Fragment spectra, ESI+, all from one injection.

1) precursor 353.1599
high: 89.060 [C4H9O2+] 275.128 [C16H19O4+ loss of C2H6O3] 215.107 [C14H15O2+] 229.122 [C15H17O2+] 173.096 [C12H13O+] 335.148 [C18H23O6+ loss of H2O] 257.117 [C16H17O3+ loss of C2H8O4] 289.143 [C17H21O4+ loss of CH2O2 + H2O] 187.112 [C13H15O+] 247.133 [C15H19O3+] 133.086 [C6H13O3+] 307.154 [C17H23O5+ loss of CH2O2] 303.122 [C17H19O5+ loss of CH6O2] 233.117 [C14H17O3+] 353.157 [precursor] 293.138 [C16H21O5+ loss of C2H4O2] 317.138 [C18H21O5+ loss of 2 H2O] 201.091 [C13H13O2+] 159.117 [C12H15+] 321.134 [C17H21O6+ loss of CH4O] 261.112 [C15H17O4+ loss of C3H8O3] 243.102 [C15H15O3+] 145.101 [C11H13+] 201.127 [C14H17O+] 243.138 [C16H19O2+] 157.101 [C12H13+] 159.081 [C11H11O+] 171.117 [C13H15+]
-> Ion formula C18H25O7+; adduct and structure open. Estimated probability 1.00. Eluted at 6.4 min.

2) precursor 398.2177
high: 363.181 [C20H27O6+ loss of H2O + NH3] 317.175 [C19H25O4+ loss of CH7NO3] 345.170 [C20H25O5+ loss of 2 H2O + NH3] 363.143 381.153 381.192 [C20H29O7+ loss of NH3] 303.122 [C17H19O5+ loss of C3H13NO2] 261.112 349.128
mid: 335.148 [C18H23O6+ loss of C2H9NO] 299.164 [C19H23O3+ loss of CH9NO4] 317.138 [C18H21O5+ loss of C2H11NO2] 215.107 [C14H15O2+] 271.169 [C18H23O2+] 285.112 [C17H17O4+] 255.174 [C18H23O+] 331.117 275.128 257.153 [C17H21O2+] 289.143 [C17H21O4+] 303.159 [C18H23O4+ loss of C2H9NO3] 257.117 345.132 285.148 [C18H21O3+] 273.185 [C18H25O2+] 229.122 331.154 [C19H23O5+ loss of CH9NO2] 231.138 [C15H19O2+]
-> Ion C20H32NO7+, likely [M+NH4]+ of C20H28O7; structure open. Estimated probability 0.98. Eluted at 6.5 min.

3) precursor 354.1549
high: 277.107 [C15H17O5+ loss of C2H7NO2] 337.128 [C17H21O7+ loss of NH3] 323.112 [C16H19O7+ loss of CH5N] 309.133 [C16H21O6+ loss of CH3NO] 175.112 [C12H15O+] 231.102 [C14H15O3+] 319.154
mid: 203.107 [C13H15O2+] 337.165 259.096 [C15H15O4+ loss of C2H9NO3] 249.112 [C14H17O4+] 193.122 [C12H17O2+] 291.159 213.091 [C14H13O2+] 173.096 [C12H13O+] 221.117 [C13H17O3+] 159.117 [C12H15+] 273.148 187.112 [C13H15O+] 291.122 [C16H19O5+ loss of CH5NO2] 234.126 263.127 [C15H19O4+ loss of C2H5NO3] 161.096 [C11H13O+] 215.107 [C14H15O2+] 185.096 [C13H13O+] 157.101 [C12H13+] 301.143 305.101 [C16H17O6+ loss of CH7NO]
-> Ion formula C17H24NO7+; adduct and structure open. Estimated probability 1.00. Eluted at 6.6 min.

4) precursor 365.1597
high: 365.159 [precursor] 287.128 [C17H19O4+ loss of C2H6O3] 305.138 [C17H21O5+ loss of C2H4O2] 259.133 [C16H19O3+] 347.149 [C19H23O6+ loss of H2O] 227.107 [C15H15O2+] 347.186 301.143 [C18H21O4+ loss of CH2O2 + H2O] 319.154 [C18H23O5+ loss of CH2O2] 241.122 [C16H17O2+] 245.117 [C15H17O3+] 171.117 [C13H15+] 287.164 [C18H23O3+ loss of CH2O4] 199.111 [C14H15O+] 217.122 [C14H17O2+] 333.133 [C18H21O6+ loss of CH4O] 273.112 [C16H17O4+ loss of C3H8O3] 157.101 [C12H13+] 329.175 213.127 [C15H17O+] 301.179 273.148 [C17H21O3+ loss of C2H4O4] 203.106 [C13H15O2+] 185.096 [C13H13O+] 269.117 [C17H17O3+ loss of C2H8O4] 213.091 [C14H13O2+] 315.122 [C18H19O5+ loss of CH6O2] 269.152
-> Ion formula C19H25O7+; adduct and structure open. Estimated probability 1.00. Eluted at 6.7 min.

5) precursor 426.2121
high: 391.175 [C21H27O7+ loss of H2O + NH3] 409.190 373.165 [C21H25O6+ loss of 2 H2O + NH3] 331.154 [C19H23O5+ loss of C2H9NO3] 345.170 [C20H25O5+ loss of CH7NO3] 313.143 [C19H21O4+] 359.149 [C20H23O6+ loss of CH9NO2] 377.162 285.148 [C18H21O3+] 363.180 [C20H27O6+ loss of CH5NO2] 271.133 331.117 [C18H19O6+ loss of C3H13NO2] 299.127 [C18H19O4+] 349.165 [C19H25O6+ loss of C2H7NO2] 341.138 [C20H21O5+ loss of CH11NO3] 327.159 [C20H23O4+ loss of CH9NO4] 391.136 303.158 [C18H23O4+]
mid: 267.138 [C18H19O2+] 229.122 [C15H17O2+] 317.138 [C18H21O5+] 363.143 [C19H23O7+ loss of C2H9NO] 299.164 [C19H23O3+] 289.143 [C17H21O4+] 257.154 [C17H21O2+] 285.112 243.138 [C16H19O2+] 317.175 [C19H25O4+]
-> Ion C21H32NO8+, likely [M+NH4]+ of C21H28O8; structure open. Estimated probability 0.95. Eluted at 6.7 min.

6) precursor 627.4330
high: 210.149 [C12H20NO2+] 627.433 [precursor] 182.154 [C11H20NO+]
mid: 369.239 [C19H33N2O5+] 100.112 [C6H14N+] 337.212 [C18H29N2O4+] 242.175 [C13H24NO3+] 259.201 [C13H27N2O3+] 228.159 [C12H22NO3+] 209.165 [C12H21N2O+] 128.071 [C6H10NO2+] 595.406 [C31H55N4O7+ loss of CH4O] 468.343 [C25H46N3O5+] 227.175 [C12H23N2O2+] 111.044 [C6H7O2+] 336.228 [C18H30N3O3+] 140.071 [C7H10NO2+] 467.359
low: 609.421 [C32H57N4O7+ loss of H2O] 368.256 485.371 436.317 83.086 192.139 454.326
-> Ion C32H59N4O8+, likely [M+H]+ of C32H58N4O8; structure open. Estimated probability 0.99. Eluted at 6.7 min.

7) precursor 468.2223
high: 433.187 [C23H29O8+ loss of H2O + NH3] 355.154 [C21H23O5+] 451.199 415.172 373.165 [C21H25O6+ loss of C2H9NO3] 387.181 [C22H27O6+ loss of CH7NO3] 401.161 [C22H25O7+ loss of CH9NO2] 419.175 327.159 [C20H23O4+] 341.138 [C20H21O5+] 313.143 295.133 309.148 [C20H21O3+] 373.127 [C20H21O7+ loss of C3H13NO2] 369.169 [C22H25O5+ loss of CH9NO4] 383.150 [C22H23O6+ loss of CH11NO3] 359.149 [C20H23O6+] 405.197 285.149 [C18H21O3+] 337.143 [C21H21O4+] 331.154 [C19H23O5+] 267.137 327.122 173.096 [C12H13O+] 271.133 [C17H19O3+] 341.175 [C21H25O4+] 253.123 [C17H17O2+] 299.128
-> Ion C23H34NO9+, likely [M+NH4]+ of C23H30O9; structure open. Estimated probability 0.92. Eluted at 6.7 min.

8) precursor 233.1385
high: 95.086 [C7H11+] 159.102 [C8H15O3+ loss of C3H6O2] 151.075 [C9H11O2+ loss of C2H10O3] 169.086 [C9H13O3+ loss of C2H8O2] 141.091 [C8H13O2+ loss of C3H8O3] 123.080 [C8H11O+]
mid: 173.117 [C9H17O3+ loss of C2H4O2] 105.070 [C8H9+] 201.112 [C10H17O4+ loss of CH4O] 81.070 [C6H9+] 173.096 133.065 [C9H9O+]
low: 145.101 79.054 173.132 187.112 97.065 159.080 215.106 215.070 131.086
-> Ion C11H21O5+, likely [M+H]+ of C11H20O5; structure open. Estimated probability 0.99. Eluted at 6.7 min.
Possible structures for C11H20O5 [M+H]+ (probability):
  dimethyl (2R)-2-hydroxynonanedioate, COC(=O)CCCCCCC(O)C(=O)OC 0.14
  something else 0.86

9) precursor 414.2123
high: 379.176 [C20H27O7+ loss of H2O + NH3] 319.154 [C18H23O5+ loss of C2H9NO3] 347.149 [C19H23O6+ loss of CH9NO2] 333.170 [C19H25O5+ loss of CH7NO3] 361.165 [C20H25O6+ loss of 2 H2O + NH3] 301.143 [C18H21O4+] 295.153 [C16H23O5+] 365.160 [C19H25O7+ loss of CH7NO] 379.137 273.148 [C17H21O3+] 315.158 [C19H23O4+ loss of CH9NO4] 397.192 259.133 287.127 [C17H19O4+] 329.138 [C19H21O5+ loss of CH11NO3] 245.117 319.117 [C17H19O6+ loss of C3H13NO2] 351.181 [C19H27O6+ loss of CH5NO2] 351.143 [C18H23O7+ loss of C2H9NO] 337.128 [C17H21O7+ loss of C3H11NO] 241.122 305.138 [C17H21O5+] 255.139 [C17H19O2+] 231.102 203.106 [C13H15O2+] 365.122 283.133 [C18H19O3+] 217.122 [C14H17O2+]
-> Ion C20H32NO8+, likely [M+NH4]+ of C20H28O8; structure open. Estimated probability 0.99. Eluted at 6.7 min.

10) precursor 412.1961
high: 377.160 [C20H25O7+ loss of H2O + NH3] 395.170 [C20H27O8+ loss of NH3] 317.138 [C18H21O5+ loss of C2H9NO3] 363.144 [C19H23O7+ loss of CH7NO] 331.154 [C19H23O5+ loss of CH7NO3] 345.133 [C19H21O6+ loss of CH9NO2] 349.165 [C19H25O6+ loss of CH5NO2] 359.149 [C20H23O6+ loss of 2 H2O + NH3] 299.128 [C18H19O4+] 258.185 [C17H24NO+] 289.143 [C17H21O4+] 271.133 [C17H19O3+] 335.149 [C18H23O6+ loss of C2H7NO2] 303.159 [C18H23O4+] 377.198 229.123 [C15H17O2+] 257.117 243.138 [C16H19O2+] 359.186 215.107 [C14H15O2+]
mid: 211.112 [C15H15O+] 331.191 299.164 [C19H23O3+] 285.112 [C17H17O4+] 275.128 [C16H19O4+] 327.122 [C19H19O5+ loss of CH11NO3] 289.107 285.149 [C18H21O3+]
-> Ion formula C20H30NO8+; adduct and structure open. Estimated probability 1.00. Eluted at 6.7 min.

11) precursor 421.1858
high: 421.186 [precursor] 343.154 [C20H23O5+ loss of C2H6O3] 297.148 [C19H21O3+] 403.174 [C22H27O7+ loss of H2O] 357.169 [C21H25O5+ loss of CH2O2 + H2O] 283.133 [C18H19O3+] 389.161 [C21H25O7+ loss of CH4O] 325.143 [C20H21O4+ loss of C2H8O4] 241.123 [C16H17O2+] 255.138 [C17H19O2+] 213.128 [C15H17O+] 311.127 [C19H19O4+] 225.128 [C16H17O+] 315.159 [C19H23O4+] 269.117 [C17H17O3+] 311.159 329.141 371.148 [C21H23O6+ loss of CH6O2] 237.128 [C17H17O+] 119.086 [C9H11+] 183.117 [C14H15+] 361.165 [C20H25O6+ loss of C2H4O2] 227.108 385.159 269.153 [C18H21O2+] 223.113 329.169 265.124
-> Ion formula C22H29O8+; adduct and structure open. Estimated probability 1.00. Eluted at 6.7 min.

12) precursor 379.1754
high: 379.176 [precursor] 301.143 [C18H21O4+ loss of C2H6O3] 361.165 [C20H25O6+ loss of H2O] 241.122 [C16H17O2+] 315.159 [C19H23O4+ loss of CH2O2 + H2O] 283.133 [C18H19O3+ loss of C2H8O4] 255.138 [C17H19O2+] 347.150 [C19H23O6+ loss of CH4O] 287.128 [C17H19O4+ loss of C3H8O3] 343.154 [C20H23O5+ loss of 2 H2O] 329.139 [C19H21O5+ loss of CH6O2] 213.127 [C15H17O+] 333.169 [C19H25O5+ loss of CH2O2] 319.154 [C18H23O5+ loss of C2H4O2] 273.148 [C17H21O3+] 199.111 [C14H15O+] 157.101 [C12H13+] 213.091 [C14H13O2+] 227.107 [C15H15O2+] 259.133 [C16H19O3+] 245.117 [C15H17O3+] 171.117 [C13H15+] 203.106 [C13H15O2+] 269.117 [C17H17O3+] 173.096 [C12H13O+] 287.164 [C18H23O3+ loss of C2H4O4] 269.152 231.102 [C14H15O3+]
-> Ion formula C20H27O7+; adduct and structure open. Estimated probability 1.00. Eluted at 6.7 min.

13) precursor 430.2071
high: 395.170 [C20H27O8+ loss of H2O + NH3] 381.154 [C19H25O8+ loss of CH7NO] 363.144 [C19H23O7+ loss of CH9NO2] 335.148 [C18H23O6+ loss of C2H9NO3] 303.122 [C17H19O5+] 317.138 [C18H21O5+] 275.127 349.165 [C19H25O6+ loss of CH7NO3] 377.160 [C20H25O7+ loss of 2 H2O + NH3] 321.133 [C17H21O6+] 257.118 367.177 289.143 [C17H21O4+] 285.112 [C17H17O4+] 353.160 [C18H25O7+ loss of C2H7NO2] 229.122 [C15H17O2+] 345.133 [C19H21O6+ loss of CH11NO3] 307.153 [C17H23O5+] 261.112 293.138 [C16H21O5+] 215.107 [C14H15O2+] 243.102 413.185 233.118 [C14H17O3+] 271.133 [C17H19O3+] 331.154 [C19H23O5+ loss of CH9NO4] 331.117 [C18H19O6+ loss of C2H13NO3] 247.133 [C15H19O3+]
-> Ion C20H32NO9+, likely [M+NH4]+ of C20H28O9; structure open. Estimated probability 0.97. Eluted at 6.8 min.

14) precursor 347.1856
high: 329.175 [C20H25O4+ loss of H2O] 201.127 [C14H17O+] 347.186 [precursor] 269.153 [C18H21O2+ loss of C2H6O3] 229.122 [C15H17O2+] 283.169 [C19H23O2+ loss of CH2O2 + H2O] 287.164 [C18H23O3+ loss of C2H4O2] 311.164 [C20H23O3+ loss of 2 H2O] 173.132 [C13H17+] 241.159 [C17H21O+] 227.107 [C15H15O2+] 199.111 [C14H15O+] 241.123 [C16H17O2+] 185.132 [C14H17+] 301.180 [C19H25O3+ loss of CH2O2] 287.128 [C17H19O4+ loss of C3H8O] 161.096 [C11H13O+] 183.117 [C14H15+] 157.101 [C12H13+] 171.117 [C13H15+] 187.112 [C13H15O+] 301.143 [C18H21O4+ loss of C2H6O] 173.096 [C12H13O+] 217.159 [C15H21O+] 159.117 [C12H15+] 199.148 [C15H19+] 189.128 [C13H17O+] 245.117 [C15H17O3+]
-> Ion formula C20H27O5+; adduct and structure open. Possibly formed in the source. Estimated probability 1.00. Eluted at 6.8 min.

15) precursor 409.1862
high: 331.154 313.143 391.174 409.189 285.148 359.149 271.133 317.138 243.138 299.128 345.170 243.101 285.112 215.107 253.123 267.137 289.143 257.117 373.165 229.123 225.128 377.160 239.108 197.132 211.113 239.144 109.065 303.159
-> No confident match or formula. Eluted at 6.8 min.

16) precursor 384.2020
high: 349.165 [C19H25O6+ loss of H2O + NH3] 367.176 [C19H27O7+ loss of NH3] 289.143 [C17H21O4+ loss of C2H9NO3] 303.159 [C18H23O4+ loss of CH7NO3] 331.154 [C19H23O5+ loss of 2 H2O + NH3] 321.169 [C18H25O5+ loss of CH5NO2] 335.149 [C18H23O6+ loss of CH7NO] 317.138 [C18H21O5+ loss of CH9NO2] 271.133 [C17H19O3+] 367.137 307.154 [C17H23O5+ loss of C2H7NO2] 229.122 243.138 [C16H19O2+] 261.148 [C16H21O3+] 289.107 [C16H17O5+ loss of C3H13NO2]
mid: 321.133 [C17H21O6+ loss of C2H9NO] 349.127 307.117 [C16H19O6+ loss of C3H11NO] 275.128 [C16H19O4+] 261.113 335.112 247.133 [C15H19O3+] 257.116 [C16H17O3+] 187.112 [C13H15O+] 215.107 299.128 [C18H19O4+ loss of CH11NO3] 349.202 285.149 [C18H21O3+ loss of CH9NO4]
-> Ion C19H30NO7+, likely [M+NH4]+ of C19H26O7; structure open. Estimated probability 1.00. Eluted at 6.8 min.

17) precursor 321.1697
high: 321.170 [precursor] 303.159 [C18H23O4+ loss of H2O] 285.148 [C18H21O3+ loss of 2 H2O] 243.138 [C16H19O2+ loss of C2H6O3] 201.127 [C14H17O+] 257.153 [C17H21O2+ loss of CH2O2 + H2O] 261.149 [C16H21O3+ loss of C2H4O2] 123.080 [C8H11O+] 137.096 [C9H13O+] 275.164 [C17H23O3+ loss of CH2O2] 201.091 [C13H13O2+] 215.107 [C14H15O2+] 173.133 [C13H17+] 229.123 [C15H17O2+ loss of C3H8O3] 173.096 [C12H13O+] 215.143 [C15H19O+] 261.112 [C15H17O4+ loss of C3H8O] 243.101 [C15H15O3+ loss of C3H10O2] 157.101 [C12H13+] 159.117 [C12H15+]
mid: 187.112 [C13H15O+] 219.138 [C14H19O2+] 145.101 [C11H13+] 219.101 [C13H15O3+] 171.117 [C13H15+] 303.123 175.112 [C12H15O+] 159.081 [C11H11O+]
-> Ion formula C18H25O5+; adduct and structure open. Estimated probability 1.00. Eluted at 6.9 min.

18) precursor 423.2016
high: 225.092 [C15H13O2+] 327.159 [C20H23O4+ loss of C2H8O4] 345.171 [C20H25O5+ loss of C2H6O3] 345.132 [C19H21O6+ loss of C3H10O2] 405.195 267.138 285.148 [C18H21O3+] 183.080 [C13H11O+] 285.112 271.133 [C17H19O3+] 299.127 373.167 215.107 [C14H15O2+] 313.143 [C19H21O4+] 229.122 [C15H17O2+] 299.164 [C19H23O3+] 225.127 [C16H17O+] 211.112 [C15H15O+] 327.122 [C19H19O5+ loss of C3H12O3] 239.107 197.096 [C14H13O+] 257.117 [C16H17O3+] 387.182 [C22H27O6+ loss of 2 H2O] 189.091 [C12H13O2+] 331.154 [C19H23O5+ loss of C3H8O3] 199.112 [C14H15O+] 243.102 [C15H15O3+] 173.095 [C12H13O+]
-> Ion C22H31O8+, likely [M+H]+ of C22H30O8; structure open. Estimated probability 0.93. Eluted at 6.9 min.

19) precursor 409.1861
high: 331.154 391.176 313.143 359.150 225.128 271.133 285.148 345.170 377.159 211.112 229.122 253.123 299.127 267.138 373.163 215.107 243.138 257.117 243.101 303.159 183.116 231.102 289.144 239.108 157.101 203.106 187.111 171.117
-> No annotation. Eluted at 6.9 min.

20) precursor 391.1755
high: 391.175 [precursor] 149.023 [C8H5O3+] 373.165 [C21H25O6+ loss of H2O] 313.143 [C19H21O4+ loss of C2H6O3] 225.128 [C16H17O+] 285.148 [C18H21O3+] 331.154 [C19H23O5+ loss of C2H4O2] 345.170 [C20H25O5+ loss of CH2O2] 327.159 [C20H23O4+ loss of CH2O2 + H2O] 253.122 [C17H17O2+] 299.128 [C18H19O4+ loss of C3H8O3] 239.144 [C17H19O+] 267.138 [C18H19O2+] 271.133 [C17H19O3+] 295.133 [C19H19O3+ loss of C2H8O4] 211.113 [C15H15O+] 243.138 [C16H19O2+] 299.164 [C19H23O3+ loss of C2H4O4]
mid: 199.112 [C14H15O+] 373.203 157.101 [C12H13+] 183.117 [C14H15+] 341.138 [C20H21O5+ loss of CH6O2] 359.150 [C20H23O6+ loss of CH4O] 281.152 [C19H21O2+] 229.123 [C15H17O2+] 313.180 [C20H25O3+ loss of CH2O4] 257.153 [C17H21O2+]
-> Ion formula C21H27O7+; adduct and structure open. Estimated probability 1.00. Eluted at 7.0 min.

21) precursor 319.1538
high: 301.143 [C18H21O4+ loss of H2O] 319.154 [precursor] 255.138 [C17H19O2+ loss of CH2O2 + H2O] 241.122 [C16H17O2+ loss of C2H6O3] 259.133 [C16H19O3+ loss of C2H4O2] 273.148 [C17H21O3+ loss of CH2O2] 213.127 [C15H17O+] 199.112 [C14H15O+] 283.133 [C18H19O3+ loss of 2 H2O] 259.097 [C15H15O4+ loss of C3H8O] 227.143 [C16H19O+ loss of C2H4O4] 171.117 [C13H15+]
mid: 157.101 [C12H13+] 185.132 [C14H17+] 301.179 231.138 [C15H19O2+ loss of C3H4O3] 195.117 [C15H15+] 217.122 [C14H17O2+] 213.093 185.096 [C13H13O+] 227.107 [C15H15O2+ loss of C3H8O3] 287.129 [C17H19O4+ loss of CH4O] 245.153 [C16H21O2+ loss of C2H2O3] 173.096 [C12H13O+] 257.153 [C17H21O2+ loss of CH2O3] 241.086 [C15H13O3+ loss of C3H10O2] 159.117 [C12H15+] 135.080 [C9H11O+]
-> Ion formula C18H23O5+; adduct and structure open. Estimated probability 1.00. Eluted at 7.0 min.

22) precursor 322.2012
high: 322.201 [precursor] 304.190 [C18H26NO3+ loss of H2O]
mid: 121.065 [C8H9O+] 124.076 [C7H10NO+] 220.133 [C13H18NO2+]
low: 286.180 [C18H24NO2+ loss of 2 H2O] 138.091 [C8H12NO+] 305.138 192.138 [C12H18NO+] 238.143 [C13H20NO3+ loss of C5H8O] 305.174 [C18H25O4+ loss of NH3] 287.163 [C18H23O3+ loss of H2O + NH3] 304.159 164.106 [C10H14NO+] 222.149 [C13H20NO2+] 290.141 278.175 [C16H24NO3+ loss of C2H4O] 208.133 [C12H18NO2+] 287.128 121.101 [C9H13+] 266.175 [C15H24NO3+ loss of C3H4O] 262.148 259.133 [C16H19O3+ loss of C2H9NO] 162.092 [C10H12NO+] 178.123 [C11H16NO+] 175.112 [C12H15O+] 168.102 [C9H14NO2+] 133.101 [C10H13+]
-> Ion formula C18H28NO4+; adduct and structure open. Estimated probability 1.00. Eluted at 7.0 min.

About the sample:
Source given for the study: environmental samples
Acquired on: Q Exactive
Preparation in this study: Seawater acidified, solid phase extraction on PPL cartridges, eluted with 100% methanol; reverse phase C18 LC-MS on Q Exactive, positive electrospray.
Extract: solid phase extraction (PPL), methanol
Method: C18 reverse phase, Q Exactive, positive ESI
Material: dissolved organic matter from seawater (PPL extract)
Study: Lab ETNP 2017 and 2018
